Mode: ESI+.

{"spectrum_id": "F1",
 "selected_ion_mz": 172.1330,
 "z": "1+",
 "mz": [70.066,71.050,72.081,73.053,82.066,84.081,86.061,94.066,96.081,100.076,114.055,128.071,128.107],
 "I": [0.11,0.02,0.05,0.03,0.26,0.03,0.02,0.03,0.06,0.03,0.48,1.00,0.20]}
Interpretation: Ion C9H18NO2+, likely [M+H]+ of C9H17NO2; structure open. Retention time: 1.4 min.
Peaks: 70.066 C4H8N+; 72.081 C4H10N+; 82.066 C5H8N+ (loss of C4H10O2); 96.081 C6H10N+ (loss of C3H8O2); 114.055 C5H8NO2+ (loss of C4H10); 128.071 C6H10NO2+ (loss of C3H8); 128.107 C7H14NO+ (loss of C2H4O)

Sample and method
MS platform: Q Exactive
Sample: run type: medium control; medium: SY; extract: methanol
Project: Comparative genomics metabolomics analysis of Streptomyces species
